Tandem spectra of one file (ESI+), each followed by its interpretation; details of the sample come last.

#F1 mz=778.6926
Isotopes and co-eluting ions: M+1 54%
{55.0550, 15%} C4H7+
{57.0708, 53%} C4H9+
{67.0551, 36%} C5H7+
{69.0708, 65%} C5H9+
{71.0863, 55%} C5H11+
{81.0707, 61%} C6H9+
{83.0864, 100%} C6H11+
{85.1020, 27%} C6H13+
{93.0705, 8%} C7H9+
{95.0863, 68%} C7H11+
{97.0653, 7%} C6H9O+
{97.1019, 58%} C7H13+
{107.0863, 11%} C8H11+
{109.1021, 51%} C8H13+
{110.1056, 6%}
{111.1175, 17%} C8H15+
{121.1021, 29%} C9H13+
{123.1171, 18%} C9H15+
{135.1173, 25%} C10H15+
{137.1329, 8%} C10H17+
{149.1328, 23%} C11H17+
{167.1436, 14%} C11H19O+
{239.2384, 13%} C16H31O+
{247.2393, 6%}
{265.2526, 16%} C18H33O+
{313.2751, 8%} C19H37O3+
{339.2890, 10%}
{418.1992, 6%}
{479.4088, 52%}
{480.4153, 14%}
{505.4246, 38%}
{506.4290, 10%}
{577.4359, 7%}
{577.5197, 93%} C37H69O4+
{578.5208, 40%}
{616.3623, 6%}
ID: [M+NH4]+ of TG 45:2, C48H88O6 (rule-based lipid annotation). tR 44.9 min. CE 30.

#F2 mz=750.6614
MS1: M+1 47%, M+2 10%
{55.0551, 13%} C4H7+
{57.0708, 32%} C4H9+
{67.0548, 12%} C5H7+
{68.0227, 9%}
{69.0706, 35%} C5H9+
{71.0862, 31%} C5H11+
{81.0705, 34%} C6H9+
{83.0863, 52%} C6H11+
{85.1018, 26%} C6H13+
{85.9217, 8%}
{95.0862, 55%} C7H11+
{97.0651, 8%} C6H9O+
{97.1019, 42%} C7H13+
{105.8832, 9%}
{109.1016, 22%} C8H13+
{111.1175, 11%} C8H15+
{117.8766, 11%}
{121.1024, 13%} C9H13+
{123.1172, 17%} C9H15+
{149.1329, 11%} C11H17+
{211.2063, 12%} C14H27O+
{330.3937, 10%}
{331.9075, 11%}
{451.3776, 37%}
{505.4245, 21%}
{506.3665, 11%}
{549.4882, 100%} C35H65O4+
{550.4917, 41%}
{616.8242, 10%}
ID: Lipid: TG 43:2 (C46H84O6, [M+NH4]+). tR 43.7 min. CE 30.

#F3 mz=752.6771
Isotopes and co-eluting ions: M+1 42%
{55.0325, 27%}
{71.0864, 47%} C5H11+
{79.0642, 32%}
{81.0705, 44%} C6H9+
{95.0859, 71%} C7H11+
{97.1018, 37%} C7H13+
{108.8971, 35%}
{109.1023, 43%} C8H13+
{453.3961, 100%} C28H53O4+
{484.7283, 38%}
{578.1559, 40%}
{648.1109, 44%}
ID: Best ion formula, uncertain: C46H90NO6+. tR 44.0 min. CE 30.

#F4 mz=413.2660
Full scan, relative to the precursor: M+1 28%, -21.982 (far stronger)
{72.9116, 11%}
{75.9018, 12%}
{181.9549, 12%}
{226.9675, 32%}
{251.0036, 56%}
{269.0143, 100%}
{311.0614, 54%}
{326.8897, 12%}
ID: Unassigned. tR 40.6 min. CE 30.

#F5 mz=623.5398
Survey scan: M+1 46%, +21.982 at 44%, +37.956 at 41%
{57.0705, 7%} C4H9+
{69.0705, 29%} C5H9+
{81.0704, 11%} C6H9+
{83.0863, 12%} C6H11+
{95.0861, 45%} C7H11+
{109.1018, 57%} C8H13+
{118.9829, 9%}
{123.1167, 11%} C9H15+
{165.1644, 38%} C12H21+
{183.1747, 100%} C12H23O+
{184.1782, 19%}
{261.8844, 10%}
{443.1457, 10%}
{521.2487, 10%}
{611.3007, 9%}
ID: C42H71O3+ fits the precursor and fragments; [M+H]+ of C42H70O3. Structure not assigned. tR 43.8 min. CE 30.

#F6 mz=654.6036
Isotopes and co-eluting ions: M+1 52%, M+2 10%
{57.0705, 18%} C4H9+
{69.0708, 20%} C5H9+
{71.0862, 17%} C5H11+
{81.0705, 18%} C6H9+
{83.0860, 23%} C6H11+
{94.8825, 15%}
{95.0862, 37%} C7H11+
{97.1019, 29%} C7H13+
{109.0748, 15%}
{109.1019, 26%} C8H13+
{339.2895, 96%} C21H39O3+
{340.2927, 21%}
{355.3221, 100%} C22H43O3+
{463.7480, 15%}
{619.5697, 33%}
ID: [M+NH4]+ of DG 18:1_19:0, C40H76O5 (rule-based lipid annotation). tR 40.9 min. CE 30.

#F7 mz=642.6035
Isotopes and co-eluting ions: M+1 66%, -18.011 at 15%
{57.0708, 37%} C4H9+
{62.0113, 13%}
{65.9763, 11%}
{71.0862, 39%} C5H11+
{72.9578, 12%}
{85.1017, 19%} C6H13+
{95.0861, 30%} C7H11+
{97.1017, 21%} C7H13+
{109.1020, 18%} C8H13+
{111.1180, 14%} C8H15+
{122.9942, 13%}
{123.1179, 15%} C9H15+
{161.8521, 14%}
{184.8035, 14%}
{341.3052, 100%} C21H41O3+
{607.5649, 57%}
{608.5670, 24%}
ID: [M+NH4]+ of DG 18:0_18:0, C39H76O5 (rule-based lipid annotation). The spectrum gives chain length, not branching or attachment site. tR 41.8 min. CE 30.

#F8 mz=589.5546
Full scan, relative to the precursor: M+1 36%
{57.0343, 23%} C3H5O+
{57.0708, 90%} C4H9+
{71.0863, 100%} C5H11+
{85.1018, 81%} C6H13+
{232.8627, 25%}
{325.9191, 30%}
{386.9675, 25%}
{496.5782, 26%}
{574.7085, 30%}
ID: The ion is C39H73O3+. tR 40.8 min. CE 30.
Ranked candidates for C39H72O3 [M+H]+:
0.10 CCCCCCCCCCCCCCCCOCC(CO)OCCCCCCCCC1CCC2C(C1)C1C3CCC3C21
0.90 other

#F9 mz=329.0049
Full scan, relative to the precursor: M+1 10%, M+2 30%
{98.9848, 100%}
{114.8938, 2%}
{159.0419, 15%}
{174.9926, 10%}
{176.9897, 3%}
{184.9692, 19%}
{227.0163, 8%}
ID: No confident match or formula. tR 42.5 min. CE 30.

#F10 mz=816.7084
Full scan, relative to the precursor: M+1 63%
{66.9597, 32%}
{67.0549, 42%} C5H7+
{69.0582, 31%}
{69.0705, 45%} C5H9+
{81.0706, 96%} C6H9+
{83.0861, 37%} C6H11+
{95.0862, 100%} C7H11+
{111.1178, 40%} C8H15+
{312.9317, 37%}
{467.9037, 38%}
{517.4301, 44%}
{519.4441, 81%}
{601.5090, 59%} C38H67NO4+•
{718.4875, 50%}
ID: The ion is C51H94NO6+. Likely class: Glycerolipids. tR 44.4 min. CE 30.

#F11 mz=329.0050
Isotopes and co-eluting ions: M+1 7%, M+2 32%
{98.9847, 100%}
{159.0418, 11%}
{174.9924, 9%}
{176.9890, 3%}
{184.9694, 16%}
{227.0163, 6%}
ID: Unknown. tR 44.6 min. CE 30.

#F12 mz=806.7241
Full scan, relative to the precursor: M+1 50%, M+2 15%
{57.0708, 53%} C4H9+
{67.0550, 55%} C5H7+
{69.0705, 54%} C5H9+
{71.0863, 65%} C5H11+
{76.9486, 15%}
{81.0708, 93%} C6H9+
{83.0863, 76%} C6H11+
{85.1018, 30%} C6H13+
{95.0862, 92%} C7H11+
{97.1018, 68%} C7H13+
{107.0863, 28%} C8H11+
{109.1020, 100%} C8H13+
{111.1176, 22%} C8H15+
{121.1019, 46%} C9H13+
{123.1173, 58%} C9H15+
{135.1176, 31%} C10H15+
{151.1486, 18%} C11H19+
{180.0493, 17%}
{194.1092, 19%} C15H14+•
{265.2541, 22%} C18H33O+
{507.4439, 83%}
{508.4421, 47%}
{535.4736, 54%} C34H63O4+
{575.5073, 78%}
ID: Level 3: TG 47:2 | C50H92O6 | [M+NH4]+. tR 45.4 min. CE 30.

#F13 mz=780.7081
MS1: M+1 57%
{55.0551, 10%} C4H7+
{57.0708, 54%} C4H9+
{67.0549, 26%} C5H7+
{69.0706, 42%} C5H9+
{71.0864, 54%} C5H11+
{81.0708, 67%} C6H9+
{83.0863, 47%} C6H11+
{85.1019, 33%} C6H13+
{95.0863, 85%} C7H11+
{97.1017, 41%} C7H13+
{109.1018, 81%} C8H13+
{111.1172, 27%} C8H15+
{121.1013, 14%} C9H13+
{123.1172, 37%} C9H15+
{125.1335, 12%} C9H17+
{135.1178, 19%} C10H15+
{137.1327, 18%} C10H17+
{161.0673, 9%}
{183.1729, 9%}
{211.2065, 18%} C14H27O+
{247.2421, 10%} C18H31+
{294.7709, 9%}
{344.9216, 10%}
{364.2429, 10%}
{481.4254, 100%} C30H57O4+
{482.4280, 27%}
{521.4587, 17%} C33H61O4+
{535.4714, 38%}
{536.4760, 18%}
{549.4852, 48%}
{550.4943, 11%}
{563.5020, 19%}
ID: triacylglycerol; TG 45:1; C48H90O6; [M+NH4]+. Sum composition; the individual chains are not resolved. tR 45.2 min. CE 30.

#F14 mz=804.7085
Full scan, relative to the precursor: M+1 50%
{57.0707, 18%} C4H9+
{67.0552, 19%} C5H7+
{69.0709, 47%} C5H9+
{81.0708, 56%} C6H9+
{83.0863, 93%} C6H11+
{91.1079, 8%}
{93.0704, 12%} C7H9+
{95.0863, 67%} C7H11+
{97.1019, 56%} C7H13+
{107.0864, 17%} C8H11+
{109.1016, 34%} C8H13+
{111.1175, 22%} C8H15+
{121.1017, 50%} C9H13+
{123.1176, 13%} C9H15+
{135.1173, 42%} C10H15+
{149.1329, 28%} C11H17+
{163.1949, 10%}
{167.1426, 9%} C11H19O+
{179.9069, 10%}
{243.0618, 11%}
{247.2423, 11%} C18H31+
{265.2527, 42%} C18H33O+
{339.2889, 18%}
{397.0578, 10%}
{505.4265, 87%} C32H57O4+
{506.4306, 24%}
{603.5352, 100%} C39H71O4+
{604.5361, 37%}
ID: Lipid: TG 47:3 (C50H90O6, [M+NH4]+). tR 44.8 min. CE 30.

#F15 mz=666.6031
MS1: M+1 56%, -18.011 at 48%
{57.0707, 16%} C4H9+
{69.0707, 25%} C5H9+
{81.0704, 21%} C6H9+
{83.0862, 36%} C6H11+
{95.0861, 29%} C7H11+
{97.1019, 49%} C7H13+
{109.1017, 22%} C8H13+
{111.1172, 28%} C8H15+
{113.0102, 17%} C4H3NO3+•
{118.0033, 15%}
{121.1015, 27%} C9H13+
{196.8901, 18%}
{339.2895, 100%} C21H39O3+
{367.3232, 87%}
{368.3223, 21%}
{399.1131, 18%}
{631.5670, 45%} C41H75O4+
ID: Lipid: DG 18:1_20:1 (C41H76O5, [M+NH4]+). tR 40.5 min. CE 30.

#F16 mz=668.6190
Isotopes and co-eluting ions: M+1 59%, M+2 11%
{57.0707, 28%} C4H9+
{62.0395, 13%}
{71.0862, 17%} C5H11+
{81.0706, 17%} C6H9+
{83.0862, 14%} C6H11+
{95.0863, 23%} C7H11+
{109.1017, 25%} C8H13+
{112.8968, 19%}
{125.9206, 15%}
{135.1168, 18%} C10H15+
{165.8661, 19%}
{168.9232, 16%}
{301.9982, 17%}
{339.2899, 76%} C21H39O3+
{369.3373, 100%} C23H45O3+
{370.3402, 23%}
{630.0018, 21%}
{633.5787, 21%}
ID: Likely formula C41H78O5 ([M+NH4]+, ion C41H82NO5+). Likely class: Glycerolipids. tR 41.9 min. CE 30.

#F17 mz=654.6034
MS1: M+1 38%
{57.0707, 32%} C4H9+
{85.1021, 32%} C6H13+
{95.0863, 32%} C7H11+
{123.9931, 37%}
{130.9460, 31%}
{141.0703, 32%} C11H9+
{175.9759, 41%}
{307.3597, 30%}
{339.2892, 100%}
{345.4001, 33%}
{355.3207, 72%} C22H43O3+
{476.9832, 42%}
{619.5662, 61%} C40H75O4+
ID: Fragments are those of a diacylglycerol. Mass fits DG 18:1_19:0, C40H76O5, as [M+NH4]+. tR 41.3 min. CE 30.

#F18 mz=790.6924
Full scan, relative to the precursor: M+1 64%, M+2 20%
{55.0553, 16%} C4H7+
{57.0708, 29%} C4H9+
{67.0549, 57%} C5H7+
{69.0706, 67%} C5H9+
{71.0862, 23%} C5H11+
{79.0553, 22%} C6H7+
{81.0705, 62%} C6H9+
{83.0863, 61%} C6H11+
{93.0706, 17%} C7H9+
{95.0861, 73%} C7H11+
{97.0654, 28%} C6H9O+
{97.1017, 57%} C7H13+
{107.0861, 37%} C8H11+
{109.1019, 59%} C8H13+
{111.1174, 32%} C8H15+
{121.1017, 68%} C9H13+
{123.1174, 23%} C9H15+
{135.1169, 82%} C10H15+
{149.1328, 23%} C11H17+
{191.1802, 32%} C14H23+
{265.2544, 21%}
{283.2262, 31%}
{339.2902, 100%} C21H39O3+
{377.1234, 16%}
{491.4097, 38%} C31H55O4+
{547.4712, 85%}
{548.4791, 23%}
{549.4865, 22%}
{664.5353, 20%}
{667.1721, 17%}
{715.3049, 19%}
{744.5784, 18%}
ID: Level 3: TG 46:3 | C49H88O6 | [M+NH4]+. Sum composition; the individual chains are not resolved. tR 44.5 min. CE 30.

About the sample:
Organism listed for the study: Reticulitermes speratus
MS platform: Q Exactive
Sample metadata: tissue: Secondary queen midgut content; isolate: SQMC_MT548; sex: female; organism: Reticulitermes speratus
Repository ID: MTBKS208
